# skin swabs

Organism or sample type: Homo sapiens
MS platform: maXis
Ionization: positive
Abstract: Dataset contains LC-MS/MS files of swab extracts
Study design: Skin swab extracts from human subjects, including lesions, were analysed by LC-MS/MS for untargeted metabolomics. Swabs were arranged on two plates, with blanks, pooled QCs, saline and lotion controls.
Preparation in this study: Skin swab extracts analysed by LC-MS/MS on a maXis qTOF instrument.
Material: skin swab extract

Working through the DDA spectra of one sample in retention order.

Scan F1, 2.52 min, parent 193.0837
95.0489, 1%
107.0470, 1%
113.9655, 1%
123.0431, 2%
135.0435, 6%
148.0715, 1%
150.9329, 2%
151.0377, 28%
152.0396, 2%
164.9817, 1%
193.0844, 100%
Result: Composition C11H13O3+; not identified further. Confidence 0.98.
Peak assignments: 95.0489 C6H7O+ loss of C5H6O2 | 123.0431 C7H7O2+ loss of C4H6O | 135.0435 C8H7O2+ loss of C3H6O | 151.0377 C8H7O3+ loss of C3H6 | 193.0844 C11H13O3+ precursor

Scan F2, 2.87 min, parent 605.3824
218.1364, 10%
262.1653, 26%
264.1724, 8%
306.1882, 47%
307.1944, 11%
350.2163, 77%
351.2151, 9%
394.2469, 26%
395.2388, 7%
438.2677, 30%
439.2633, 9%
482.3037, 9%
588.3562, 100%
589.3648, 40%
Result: Composition C26H57N2O13+; not identified further. Another ion of the same compound would help confirm this. Confidence 0.91.
Peak assignments: 218.1364 C10H20NO4+ | 262.1653 C12H24NO5+ | 588.3562 C26H54NO13+ loss of NH3

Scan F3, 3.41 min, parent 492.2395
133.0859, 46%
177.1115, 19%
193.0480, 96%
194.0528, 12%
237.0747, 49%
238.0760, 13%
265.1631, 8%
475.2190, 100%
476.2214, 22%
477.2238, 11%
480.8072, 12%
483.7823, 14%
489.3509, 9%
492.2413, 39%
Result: Likely formula C22H34O11 ([M+NH4]+, ion C22H38NO11+). Likely class: Benzene and substituted derivatives. Confidence 0.92.
Candidates for C22H34O11 [M+NH4]+, with the chance of each: O=C(O)c1ccccc1C(=O)OCCOCCOCCOCCOCCOCCOCCO (in silico), p=0.12 | none of these, p=0.88
Peak assignments: 133.0859 C6H13O3+ | 177.1115 C8H17O4+ | 193.0480 C10H9O4+ | 237.0747 C12H13O5+ | 265.1631 C12H25O6+ | 475.2190 C22H35O11+ loss of NH3 | 492.2413 C22H38NO11+ precursor

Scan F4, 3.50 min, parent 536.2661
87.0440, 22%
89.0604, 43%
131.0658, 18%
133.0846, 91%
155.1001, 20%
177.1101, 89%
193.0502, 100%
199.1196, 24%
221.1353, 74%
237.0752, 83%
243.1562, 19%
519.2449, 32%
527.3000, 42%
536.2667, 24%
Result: Composition C24H42NO12+; not identified further. Likely class: Benzene and substituted derivatives. Confidence 0.95.
Peak assignments: 87.0440 C4H7O2+ | 89.0604 C4H9O2+ | 133.0846 C6H13O3+ | 177.1101 C8H17O4+ | 193.0502 C10H9O4+ | 237.0752 C12H13O5+ | 243.1562 C13H23O4+ | 519.2449 C24H39O12+ loss of NH3 | 536.2667 C24H42NO12+ precursor

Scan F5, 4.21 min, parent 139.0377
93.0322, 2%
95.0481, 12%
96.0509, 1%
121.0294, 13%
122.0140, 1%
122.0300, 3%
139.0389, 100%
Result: Composition C7H7O3+; not identified further. Confidence 0.98.
Peak assignments: 93.0322 C6H5O+ loss of CH2O2 | 95.0481 C6H7O+ loss of CO2 | 121.0294 C7H5O2+ loss of H2O | 139.0389 C7H7O3+ precursor

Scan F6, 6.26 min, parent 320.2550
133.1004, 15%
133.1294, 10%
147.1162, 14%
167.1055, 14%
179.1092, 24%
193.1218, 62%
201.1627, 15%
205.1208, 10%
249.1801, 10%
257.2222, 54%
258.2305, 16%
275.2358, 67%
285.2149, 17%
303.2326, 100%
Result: Composition C20H34NO2+; not identified further. Confidence 0.92.
Candidates for C20H30O2 [M+NH4]+, with the chance of each: (5xi,9xi,13alpha)-Pimara-7,15-dien-18-oic acid, C=CC1(C)CCC2C(=CCC3C(C)(C(=O)O)CCCC23C)C1, p=0.10 | none of these, p=0.90
Peak assignments: 133.1004 C10H13+ | 147.1162 C11H15+ | 167.1055 C10H15O2+ | 193.1218 C12H17O2+ | 201.1627 C15H21+ | 205.1208 C13H17O2+ | 275.2358 C19H31O+ loss of CH3NO | 303.2326 C20H31O2+ loss of NH3

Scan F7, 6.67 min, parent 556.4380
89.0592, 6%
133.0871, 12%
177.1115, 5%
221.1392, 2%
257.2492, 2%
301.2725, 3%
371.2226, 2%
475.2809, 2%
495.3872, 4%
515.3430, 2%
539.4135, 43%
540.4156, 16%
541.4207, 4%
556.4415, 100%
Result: Composition C28H62NO9+; not identified further. Confidence 0.98.
Peak assignments: 89.0592 C4H9O2+ | 133.0871 C6H13O3+ | 177.1115 C8H17O4+ | 221.1392 C10H21O5+ | 257.2492 C16H33O2+ | 301.2725 C18H37O3+ | 371.2226 C16H35O9+ | 495.3872 C26H55O8+ loss of C2H7NO | 539.4135 C28H59O9+ loss of NH3 | 556.4415 C28H62NO9+ precursor

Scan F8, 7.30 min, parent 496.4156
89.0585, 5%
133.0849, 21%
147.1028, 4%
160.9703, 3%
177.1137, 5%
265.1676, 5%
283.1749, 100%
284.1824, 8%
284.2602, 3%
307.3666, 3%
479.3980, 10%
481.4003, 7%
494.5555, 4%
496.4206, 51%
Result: Likely formula C26H54O7 ([M+NH4]+, ion C26H58NO7+). Confidence 0.92.
Candidates for C26H54O7 [M+NH4]+, with the chance of each: 3,6,9,12,15,18-Hexaoxadotriacontan-1-ol, CCCCCCCCCCCCCCOCCOCCOCCOCCOCCOCCO, p=0.28 | CCCCCCCCCCCCC(C)OCCOCCOCCOCCOCCOCCO (in silico), p=0.05 | none of these, p=0.67
Peak assignments: 147.1028 C7H15O3+ | 283.1749 C12H27O7+ | 479.3980 C26H55O7+ loss of NH3 | 496.4206 C26H58NO7+ precursor

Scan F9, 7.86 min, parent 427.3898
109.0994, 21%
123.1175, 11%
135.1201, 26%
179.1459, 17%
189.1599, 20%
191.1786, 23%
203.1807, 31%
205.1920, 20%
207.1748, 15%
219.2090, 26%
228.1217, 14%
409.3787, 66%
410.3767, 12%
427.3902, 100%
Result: Composition C30H51O+; not identified further. Confidence 0.95.
Peak assignments: 109.0994 C8H13+ | 123.1175 C9H15+ | 191.1786 C14H23+ | 203.1807 C15H23+ | 207.1748 C14H23O+ | 219.2090 C16H27+ | 409.3787 C30H49+ loss of H2O | 427.3902 C30H51O+ precursor
